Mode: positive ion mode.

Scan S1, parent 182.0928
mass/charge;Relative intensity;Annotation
65.039;4;C5H5+
67.042;9;
68.050;18;C4H6N+
80.050;5;C5H6N+
82.053;3;
82.065;10;C5H8N+
87.044;8;C4H7O2+ (C4H5N3 lost)
91.054;5;C7H7+ (CH5N3O2 lost)
94.065;4;
95.061;55;C5H7N2+ (C3H5NO2 lost)
96.044;3;
108.045;4;
109.076;99;C6H9N2+ (C2H3NO2 lost)
110.080;6;
119.061;3;
121.076;3;
136.076;8;
136.087;47;C7H10N3+ (CH2O2 lost)
137.060;6;
138.103;8;C7H12N3+ (CO2 lost)
154.073;8;
165.055;4;
182.093;100;C8H12N3O2+ precursor
Assignment: Ion C8H12N3O2+, likely [M+H]+ of C8H11N3O2; structure open. tR 12.3 min. CE 53.
Ranked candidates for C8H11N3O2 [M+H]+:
CC1NC(C(=O)O)Cc2[nH]cnc21: 0.36
CC1(C(=O)O)Cc2nc[nH]c2CN1: 0.10
CC1(C(=O)O)NCCc2[nH]cnc21: 0.04
Cn1cnc2c1CC(C(=O)O)NC2: 0.03
something else: 0.47

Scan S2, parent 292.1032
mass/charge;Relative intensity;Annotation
67.054;14;C5H7+
68.050;45;C4H6N+
70.065;37;C4H8N+
81.034;22;C5H5O+
84.045;69;C4H6NO+
84.081;100;C5H10N+
95.061;14;
96.045;29;C5H6NO+
97.029;42;C5H5O2+
98.060;13;C5H8NO+
109.028;11;C6H5O2+
114.055;35;C5H8NO2+
126.055;17;C6H8NO2+
127.039;25;C6H7O3+
130.050;60;C5H8NO3+
130.087;24;C6H12NO2+
142.050;73;C6H8NO3+
164.071;16;C9H10NO2+
165.103;12;
172.061;20;C7H10NO4+
192.066;15;C10H10NO3+
226.071;12;C10H12NO5+ (CH6O3 lost)
238.071;61;C11H12NO5+ (3 H2O lost)
256.082;47;C11H14NO6+ (2 H2O lost)
273.111;14;
273.146;31;
274.094;21;C11H16NO7+ (H2O lost)
274.130;46;
Assignment: Composition C11H18NO8+; not identified further. tR 12.3 min. CE 53.

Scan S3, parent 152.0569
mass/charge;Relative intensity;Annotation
55.029;1;C2H3N2+ (C3H3N3O lost)
79.042;2;
80.024;2;C3H2N3+ (C2H4N2O lost)
80.050;2;
82.040;2;C3H4N3+ (C2H2N2O lost)
93.009;1;C4HN2O+ (CH5N3 lost)
95.060;2;
96.068;4;
106.065;1;
107.035;2;C4H3N4+ (CH3NO lost)
107.073;2;
109.051;1;C4H5N4+ (HNCO lost)
110.035;9;C4H4N3O+ (CH2N2 lost)
124.087;1;
128.046;6;
129.074;1;
134.046;1;C5H4N5+ (H2O lost)
135.030;4;C5H3N4O+ (NH3 lost)
136.014;1;
152.057;100;C5H6N5O+ precursor
Assignment: Composition C5H6N5O+; not identified further. tR 12.4 min. CE 53.

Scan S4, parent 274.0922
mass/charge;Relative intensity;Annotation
68.050;18;C4H6N+
69.034;4;C4H5O+
70.065;20;C4H8N+
81.034;9;C5H5O+
84.045;48;C4H6NO+
84.081;13;C5H10N+
96.044;4;C5H6NO+
97.029;82;C5H5O2+
98.032;4;
108.045;4;C6H6NO+
109.029;18;C6H5O2+
112.076;11;C6H10NO+
114.055;11;C5H8NO2+
127.039;5;C6H7O3+
130.050;100;C5H8NO3+
130.087;5;C6H12NO2+
131.053;6;
142.050;18;C6H8NO3+
154.050;12;C7H8NO3+
164.071;11;C9H10NO2+
192.066;26;C10H10NO3+ (CH6O4 lost)
210.076;4;C10H12NO4+ (CH2O2 + H2O lost)
226.071;23;C10H12NO5+ (CH4O2 lost)
238.071;87;C11H12NO5+ (2 H2O lost)
239.075;10;
256.082;31;C11H14NO6+ (H2O lost)
257.085;4;
274.093;15;C11H16NO7+ precursor
Assignment: Composition C11H16NO7+; not identified further. Likely class: Carboxylic acids and derivatives. tR 12.4 min. CE 53.

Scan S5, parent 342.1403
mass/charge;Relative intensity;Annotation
68.050;12;
69.034;27;C4H5O+
70.065;100;
72.081;15;
81.034;16;C5H5O+
84.081;56;
85.029;58;C4H5O2+
97.029;30;C5H5O2+
99.044;13;C5H7O2+
100.112;27;
110.072;14;
111.044;16;C6H7O2+
116.071;20;
117.055;30;C5H9O3+
127.039;60;C6H7O3+
127.087;17;
145.050;54;C6H9O4+
155.082;12;
163.060;14;C6H11O5+
210.088;33;C11H14O4+•
227.176;13;
271.082;12;C12H15O7+ (H9NO3 lost)
277.230;14;
283.140;24;C11H23O8+ (CHNO2 lost)
289.092;22;C12H17O8+ (2 H2O + NH3 lost)
307.103;12;C12H19O9+ (H2O + NH3 lost)
307.140;15;
325.147;13;
Assignment: Composition C12H24NO10+; not identified further. tR 12.5 min. CE 53.

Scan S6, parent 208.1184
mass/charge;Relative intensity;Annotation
58.065;34;C3H8N+
60.045;5;C2H6NO+
69.034;5;C4H5O+
70.065;7;C4H8N+
72.081;3;
74.060;9;C3H8NO+
81.034;9;C5H5O+
84.081;6;C5H10N+
86.060;4;
88.076;3;
116.050;4;
120.066;4;C4H10NO3+ (C4H8O2 lost)
142.087;4;
162.055;22;
163.059;3;
172.097;11;C8H14NO3+ (2 H2O lost)
190.108;100;C8H16NO4+ (H2O lost)
191.111;10;
208.118;32;C8H18NO5+ precursor
Assignment: Ion C8H18NO5+, likely [M+H]+ of C8H17NO5; structure open. tR 12.5 min. CE 53.

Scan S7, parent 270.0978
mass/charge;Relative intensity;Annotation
53.039;2;C4H5+
67.054;2;C5H7+
68.013;2;C3H2NO+
69.034;2;C4H5O+
70.065;7;C4H8N+
80.050;7;C5H6N+
81.034;3;C5H5O+
82.065;3;C5H8N+
84.081;9;C5H10N+
85.028;2;C4H5O2+
96.045;3;C5H6NO+
97.029;2;C5H5O2+
108.045;28;C6H6NO+
110.071;2;
112.039;8;C5H6NO2+
122.060;3;C7H8NO+
124.040;13;C6H6NO2+
126.055;17;C6H8NO2+
127.039;2;C6H7O3+
128.071;5;C6H10NO2+
140.035;4;C6H6NO3+
192.066;2;C10H10NO3+ (C2H6O3 lost)
198.059;2;
204.066;4;C11H10NO3+ (CH6O3 lost)
224.103;2;
225.123;2;
252.087;11;C12H14NO5+ (H2O lost)
270.097;100;C12H16NO6+ precursor
Assignment: Composition C12H16NO6+; not identified further. tR 12.5 min. CE 53.

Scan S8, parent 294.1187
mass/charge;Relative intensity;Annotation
60.045;31;C2H6NO+
68.050;24;C4H6N+
69.034;28;C4H5O+
70.065;39;C4H8N+
79.054;11;C6H7+
80.050;18;C5H6N+
81.034;27;C5H5O+
83.049;9;C5H7O+
84.045;19;C4H6NO+
84.081;48;C5H10N+
85.029;11;C4H5O2+
98.060;14;C5H8NO+
108.044;9;C6H6NO+
109.029;11;C6H5O2+
110.060;11;C6H8NO+
116.071;21;C5H10NO2+
130.050;12;C5H8NO3+
153.055;16;C8H9O3+
161.071;10;
181.050;13;C9H9O4+
188.092;21;C8H14NO4+
230.103;13;C10H16NO5+ (CH2O2 + H2O lost)
234.098;19;C9H16NO6+ (C2H4O2 lost)
251.103;34;
252.108;28;C9H18NO7+ (C2H2O lost)
276.108;82;C11H18NO7+ (H2O lost)
277.112;12;
294.119;100;C11H20NO8+ precursor
Assignment: Ion C11H20NO8+, likely [M+H]+ of C11H19NO8; structure open. tR 12.5 min. CE 53.

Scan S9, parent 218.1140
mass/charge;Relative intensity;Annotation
57.045;20;C2H5N2+
68.050;4;C4H6N+
69.034;9;C4H5O+
70.065;8;C4H8N+
74.071;16;
80.050;6;C5H6N+
81.034;10;C5H5O+
82.065;3;C5H8N+
84.081;14;C5H10N+
86.060;6;C4H8NO+
87.044;4;C4H7O2+
90.055;3;C3H8NO2+
98.060;13;C5H8NO+
99.044;5;C5H7O2+
112.051;12;C4H6N3O+
114.066;6;C4H8N3O+
116.071;8;C5H10NO2+
117.055;4;C5H9O3+
126.067;5;C5H8N3O+ (C3H8O3 lost)
145.074;8;
154.087;6;
156.102;10;
170.094;3;C7H12N3O2+ (CH4O2 lost)
172.097;18;
182.082;4;
182.096;4;
200.107;7;
218.115;100;C8H16N3O4+ precursor
Assignment: Ion C8H16N3O4+, likely [M+H]+ of C8H15N3O4; structure open. tR 12.6 min. CE 53.

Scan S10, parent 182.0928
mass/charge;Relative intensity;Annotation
67.042;8;
68.050;17;C4H6N+
80.050;4;C5H6N+
82.065;9;C5H8N+
95.060;46;C5H7N2+ (C3H5NO2 lost)
109.076;95;C6H9N2+ (C2H3NO2 lost)
110.079;7;
121.076;3;C7H9N2+ (CH3NO2 lost)
136.087;43;C7H10N3+ (CH2O2 lost)
138.103;8;
182.093;100;C8H12N3O2+ precursor
Assignment: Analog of histidine (NC(Cc1cnc[nH]1)C(=O)O); mass difference +26.0157, +C2H2. That gives C8H11N3O2 ([M+H]+). Treat the relationship as a lead only. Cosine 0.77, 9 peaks. tR 12.6 min. CE 53.

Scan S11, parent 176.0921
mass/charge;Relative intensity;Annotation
67.054;5;
69.034;18;C4H5O+
70.065;16;
84.081;6;C5H10N+ (C2H4O4 lost)
85.065;8;
87.044;100;C4H7O2+ (C3H7NO2 lost)
88.048;5;
90.055;18;C3H8NO2+ (C4H6O2 lost)
98.060;40;
102.055;4;
106.050;6;
112.076;85;C6H10NO+ (CH2O2 + H2O lost)
113.079;6;
115.039;3;
116.071;37;
128.071;3;
129.074;9;
130.086;31;C6H12NO2+ (CH2O2 lost)
130.123;26;
140.071;14;C7H10NO2+ (2 H2O lost)
158.081;5;C7H12NO3+ (H2O lost)
176.092;65;C7H14NO4+ precursor
Assignment: C7H13NO4, [M+H]+: O=C(O)C(C)NCCCC(=O)O or an isomer (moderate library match). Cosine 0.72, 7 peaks. tR 12.6 min. CE 53.

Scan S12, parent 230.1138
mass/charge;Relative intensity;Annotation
58.065;4;C3H8N+
60.081;2;C3H10N+
68.050;14;C4H6N+
70.065;43;C4H8N+
71.069;2;
82.065;3;C5H8N+
85.040;2;C3H5N2O+
88.039;2;
96.081;3;C6H10N+
98.060;4;C5H8NO+
116.071;25;C5H10NO2+
142.086;9;C7H12NO2+ (C2H4N2O2 lost)
155.045;4;C6H7N2O3+ (C3H9NO lost)
212.104;14;C9H14N3O3+ (H2O lost)
213.107;2;
230.114;100;C9H16N3O4+ precursor
Assignment: Ion C9H16N3O4+, likely [M+H]+ of C9H15N3O4; structure open. tR 12.7 min. CE 53.

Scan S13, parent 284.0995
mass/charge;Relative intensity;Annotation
70.065;9;C4H8N+
84.081;8;C5H10N+
95.061;16;C5H7N2+
110.035;5;C4H4N3O+
110.071;3;
128.046;3;
135.030;5;C5H3N4O+
152.057;100;C5H6N5O+
153.041;16;C5H5N4O2+
153.061;5;
168.078;3;
211.108;6;
225.076;3;
Assignment: Ion C10H14N5O5+, likely [M+H]+ of C10H13N5O5; structure open. tR 12.7 min. CE 53.
Ranked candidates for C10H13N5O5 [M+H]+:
Guanosine, Nc1nc2c(ncn2C2OC(CO)C(O)C2O)c(=O)[nH]1: 0.46
Nc1[nH]c(=O)nc2c1ncn2C1(O)C(O)COC1CO: 0.04
Nc1nc2c(ncn2CC2OC(O)C(O)C2O)c(=O)[nH]1: 0.03
something else: 0.47

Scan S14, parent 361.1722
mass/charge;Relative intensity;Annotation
68.050;3;C4H6N+
69.034;4;C4H5O+
70.065;36;C4H8N+
71.049;3;C4H7O+
71.069;2;
72.081;2;C4H10N+
80.050;3;C5H6N+
84.081;4;C5H10N+
95.060;2;C5H7N2+
98.060;5;C5H8NO+
99.044;3;C5H7O2+
112.076;2;C6H10NO+
115.087;3;C5H11N2O+
116.071;10;C5H10NO2+
117.055;3;C5H9O3+
157.097;2;C7H13N2O2+
158.082;6;C7H12NO3+
164.082;2;C8H10N3O+
204.098;5;C7H14N3O4+
217.131;2;C8H17N4O3+
238.119;4;C11H16N3O3+
256.130;17;C11H18N3O4+
257.134;3;
274.141;2;C11H20N3O5+ (C3H5NO2 lost)
302.134;3;
319.161;8;C12H23N4O6+ (C2H2O lost)
343.161;4;C14H23N4O6+ (H2O lost)
361.172;100;C14H25N4O7+ precursor
Assignment: Ion C14H25N4O7+, likely [M+H]+ of C14H24N4O7; structure open. tR 12.7 min. CE 53.
Ranked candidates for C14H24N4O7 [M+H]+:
CC(=O)NC(CCCN=C1NC(=O)C(CC(O)C(O)CO)N1)C(=O)O (in silico): 0.20
something else: 0.80

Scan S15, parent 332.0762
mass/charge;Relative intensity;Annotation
70.065;20;
81.034;23;C5H5O+
84.081;5;
116.071;11;
119.035;5;C5H3N4+
136.062;100;C5H6N5+
137.047;4;C5H5N4O+
137.066;5;
332.076;3;C10H15N5O6P+ precursor
Assignment: C10H14N5O6P, [M+H]+: Deoxyadenosine monophosphate or an isomer (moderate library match). O=P(O)(O)OCC1OC(n2cnc3c(N)ncnc32)CC1O. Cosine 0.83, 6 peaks. tR 12.7 min. CE 53.

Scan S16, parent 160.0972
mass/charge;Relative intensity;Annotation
58.065;7;C3H8N+
59.049;12;C3H7O+
60.081;76;C3H10N+
83.049;13;C5H7O+ (C2H7NO2 lost)
96.081;14;
101.060;100;C5H9O2+ (C2H5NO lost)
102.063;5;
114.092;4;C6H12NO+ (CH2O2 lost)
142.087;6;
160.097;17;C7H14NO3+ precursor
Assignment: Tentative: C2:0 N-Acyl 5-aminovaleric acid (C7H13NO3, [M+H]+), CC(=O)NCCCCC(=O)O, or a close isomer. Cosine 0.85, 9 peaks. tR 12.8 min. CE 53.

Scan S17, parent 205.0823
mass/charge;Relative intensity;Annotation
61.040;20;
68.050;13;C4H6N+
69.034;17;C4H5O+
70.065;27;C4H8N+
72.045;11;C3H6NO+
80.050;14;C5H6N+
81.034;14;C5H5O+
84.045;21;C4H6NO+
85.028;14;C4H5O2+
87.044;13;C4H7O2+
96.044;23;C5H6NO+
97.029;21;C5H5O2+
98.060;22;C5H8NO+
114.055;23;C5H8NO2+ (C2H5NO3 lost)
124.076;13;
126.055;21;C6H8NO2+ (CH5NO3 lost)
127.039;11;C6H7O3+ (CH6N2O2 lost)
138.055;16;
142.087;17;
144.066;47;C6H10NO3+ (CH3NO2 lost)
158.081;39;
160.097;34;
162.055;16;
169.061;14;C7H9N2O3+ (2 H2O lost)
170.081;12;
187.071;17;C7H11N2O4+ (H2O lost)
188.092;30;
205.082;100;C7H13N2O5+ precursor
Assignment: Composition C7H13N2O5+; not identified further. tR 12.8 min. CE 53.

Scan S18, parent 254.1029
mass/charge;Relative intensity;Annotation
67.054;7;C5H7+
68.050;3;
70.065;6;C4H8N+
80.050;5;C5H6N+
84.081;13;C5H10N+
87.044;5;C4H7O2+
95.049;3;
96.044;8;C5H6NO+
106.065;4;C7H8N+
108.044;5;C6H6NO+
112.039;41;C5H6NO2+
124.039;80;C6H6NO2+
125.043;5;
126.055;6;C6H8NO2+
130.087;3;C6H12NO2+
134.060;3;
140.034;10;C6H6NO3+
146.060;3;
160.076;3;
168.066;4;C8H10NO3+ (C4H6O2 lost)
172.076;3;
190.087;5;C11H12NO2+ (CH2O2 + H2O lost)
254.102;100;C12H16NO5+ precursor
Assignment: Composition C12H16NO5+; not identified further. tR 12.8 min. CE 53.

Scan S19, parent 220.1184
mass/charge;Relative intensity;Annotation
68.050;4;
69.034;11;C4H5O+
70.065;13;C4H8N+
81.034;15;C5H5O+
82.065;5;C5H8N+
84.044;4;C4H6NO+
84.081;16;C5H10N+
86.060;12;C4H8NO+
87.044;25;C4H7O2+
98.060;16;C5H8NO+
99.008;12;C4H3O3+
99.044;6;C5H7O2+
104.071;4;
116.071;6;C5H10NO2+
126.055;5;C6H8NO2+ (C3H10O3 lost)
128.071;5;C6H10NO2+ (C3H8O3 lost)
138.055;6;C7H8NO2+ (C2H10O3 lost)
143.034;30;C6H7O4+ (C3H11NO lost)
144.065;4;
146.081;11;C6H12NO3+ (C3H6O2 lost)
156.102;13;C8H14NO2+ (CH2O2 + H2O lost)
161.045;10;C6H9O5+ (C3H9N lost)
166.087;5;C9H12NO2+ (3 H2O lost)
174.113;16;C8H16NO3+ (CH2O2 lost)
184.097;21;C9H14NO3+ (2 H2O lost)
202.108;100;C9H16NO4+ (H2O lost)
203.111;12;
220.118;96;C9H18NO5+ precursor
Assignment: Ion C9H18NO5+, likely [M+H]+ of C9H17NO5; structure open. tR 12.8 min. CE 53.
Ranked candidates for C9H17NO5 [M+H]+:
Hyacinthacine c4, CC1C(O)C(O)C2C(O)C(O)C(CO)N12: 0.21
O=C(O)C1CCCN1CC(O)C(O)CO: 0.05
something else: 0.74

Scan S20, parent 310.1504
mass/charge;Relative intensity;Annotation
67.054;13;C5H7+
68.050;14;C4H6N+
69.034;7;C4H5O+
70.065;31;C4H8N+
80.050;11;C5H6N+
81.034;12;C5H5O+
82.065;17;C5H8N+
84.045;9;C4H6NO+
84.081;100;C5H10N+
91.054;8;C7H7+
94.065;13;C6H8N+
96.045;7;C5H6NO+
100.076;11;C5H10NO+
106.065;7;C7H8N+
130.087;44;C6H12NO2+
133.076;7;
145.077;7;
148.097;14;C6H14NO3+
160.097;13;C7H14NO3+
164.071;8;C9H10NO2+
166.062;8;
172.097;28;C8H14NO3+
192.066;10;C10H10NO3+
274.129;38;C12H20NO6+ (2 H2O lost)
292.139;86;C12H22NO7+ (H2O lost)
293.114;20;
293.146;15;
310.150;76;C12H24NO8+ precursor
Assignment: Ion C12H24NO8+, likely [M+H]+ of C12H23NO8; structure open. tR 12.8 min. CE 53.

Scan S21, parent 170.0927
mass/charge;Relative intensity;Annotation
68.050;12;C4H6N+
81.045;6;C4H5N2+ (C3H7NO2 lost)
83.060;6;C4H7N2+ (C3H5NO2 lost)
95.061;43;C5H7N2+ (C2H5NO2 lost)
96.068;75;
97.072;2;
97.076;16;C5H9N2+ (C2H3NO2 lost)
108.011;3;
109.076;55;C6H9N2+ (CH3NO2 lost)
110.079;4;
124.087;5;
125.071;6;C6H9N2O+ (CH3NO lost)
125.107;4;
126.022;14;
126.055;4;
126.103;28;C6H12N3+ (CO2 lost)
152.071;2;
153.066;3;C7H9N2O2+ (NH3 lost)
170.093;100;C7H12N3O2+ precursor
Assignment: 3-methylhistidine, C7H11N3O2, [M+H]+, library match (level 2). SMILES Cn1cncc1CC(N)C(=O)O Ambiguous: 1-Methyl-L-histidine (Cn1cnc(CC(N)C(=O)O)c1) fits too. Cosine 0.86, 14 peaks. tR 12.8 min. CE 53.

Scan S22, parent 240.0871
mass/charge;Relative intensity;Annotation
59.049;3;
83.049;4;C5H7O+
101.060;20;C5H9O2+
112.039;28;C5H6NO2+
140.035;100;C6H6NO3+
141.038;7;
159.065;3;
240.086;12;C11H14NO5+ precursor
Assignment: Ion C11H14NO5+, likely [M+H]+ of C11H13NO5; structure open. tR 12.8 min. CE 53.

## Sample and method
Source given for the study: Mus musculus
MS platform: Thermo Q Exactive Orbitrap
This injection: material: Feces; chromatography: HILIC; Merck SeQuant ZIC-pHILIC (150 x 2.1mm,5um)
Study: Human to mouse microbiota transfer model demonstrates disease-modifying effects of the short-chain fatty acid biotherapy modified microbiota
